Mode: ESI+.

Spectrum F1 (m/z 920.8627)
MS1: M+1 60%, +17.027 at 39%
71.0857 75 C5H11+
81.0701 68 C6H9+
91.9508 100
95.0858 77 C7H11+
97.1015 96 C7H13+
109.1017 90 C8H13+
521.4626 78 C33H61O4+
647.6046 89 C42H79O4+
649.6122 68 C42H81O4+
703.6621 98 C46H87O4+
Annotation: Level 3: TG 55:1 | C58H110O6 | [M+NH4]+. RT 1317 s. Energy setting: 27.5.

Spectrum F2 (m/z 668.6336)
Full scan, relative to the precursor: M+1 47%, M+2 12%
95.0858 13 C7H11+
109.1016 13 C8H13+
135.1171 21 C10H15+
147.1173 27 C11H15+
149.1328 10 C11H17+
161.1330 23 C12H17+
175.1487 14 C13H19+
203.1798 9 C15H23+
243.2119 9 C18H27+
369.3526 100 C27H45+
Annotation: [M+NH4]+ of CE 18:1, C45H78O2 (rule-based lipid annotation). RT 1319 s. Energy setting: 27.5.

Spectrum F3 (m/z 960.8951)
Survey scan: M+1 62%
71.0858 39 C5H11+
81.0702 60 C6H9+
83.0858 40 C6H11+
91.9524 50
95.0858 67 C7H11+
97.1014 46 C7H13+
109.1016 45 C8H13+
575.5003 39 C37H67O4+
603.5381 38 C39H71O4+
661.6132 100 C43H81O4+
Annotation: [M+NH4]+ of TG 58:2, C61H114O6 (rule-based lipid annotation). RT 1323 s. Energy setting: 27.5.

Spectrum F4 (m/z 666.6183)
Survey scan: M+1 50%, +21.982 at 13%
81.0702 9 C6H9+
91.9506 26
95.0859 11 C7H11+
109.1017 12 C8H13+
135.1170 19 C10H15+
147.1173 24 C11H15+
149.1331 10 C11H17+
161.1328 28 C12H17+
175.1482 12 C13H19+
369.3528 100 C27H45+
Annotation: Level 3: CE 18:2 | C45H76O2 | [M+NH4]+. RT 1323 s. Energy setting: 27.5.

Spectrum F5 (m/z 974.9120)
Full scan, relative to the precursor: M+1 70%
71.0858 25 C5H11+
81.0702 60 C6H9+
83.0858 26 C6H11+
91.9514 100
95.0859 54 C7H11+
97.1017 26 C7H13+
121.1020 23 C9H13+
603.5336 34 C39H71O4+
675.6301 96 C44H83O4+
703.6585 35 C46H87O4+
Annotation: Level 3: TG 59:2 | C62H116O6 | [M+NH4]+. RT 1329 s. Energy setting: 27.5.

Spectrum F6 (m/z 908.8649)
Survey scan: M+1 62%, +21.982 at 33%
71.0859 39 C5H11+
91.9518 100
95.0860 44 C7H11+
97.1018 33 C7H13+
141.0123 30
234.9006 36
512.8160 29
607.5638 87 C39H75O4+
621.7418 35
635.5967 32 C41H79O4+
Annotation: Level 3: TG 54:0 | C57H110O6 | [M+NH4]+. RT 1334 s. Energy setting: 27.5.

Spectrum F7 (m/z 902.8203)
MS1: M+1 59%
67.0549 14 C5H7+
71.0859 16 C5H11+
81.0701 19 C6H9+
91.9513 78
95.0857 26 C7H11+
97.1015 14 C7H13+
109.1017 14 C8H13+
135.1172 16 C10H15+
265.2519 18 C18H33O+
603.5375 100 C39H71O4+
Annotation: Level 3: TG 54:3 | C57H104O6 | [M+NH4]+. RT 1334 s. Energy setting: 27.5.

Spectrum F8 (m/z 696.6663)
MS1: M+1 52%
91.9524 11
95.0862 11 C7H11+
109.1021 12 C8H13+
135.1173 14 C10H15+
147.1171 24 C11H15+
149.1335 13 C11H17+
161.1332 29 C12H17+
175.1497 11 C13H19+
243.2124 11 C18H27+
369.3528 100 C27H45+
Annotation: Level 3: CE 20:1 | C47H82O2 | [M+NH4]+. RT 1337 s. Energy setting: 27.5.

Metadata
Source: Mus musculus
MS platform: Thermo Q Exactive Orbitrap
Sample metadata: material: blood plasma; treatment: vehicle; medium: linoleic acid-enriched diet; sample source: Plasma; diet: LA
Dataset: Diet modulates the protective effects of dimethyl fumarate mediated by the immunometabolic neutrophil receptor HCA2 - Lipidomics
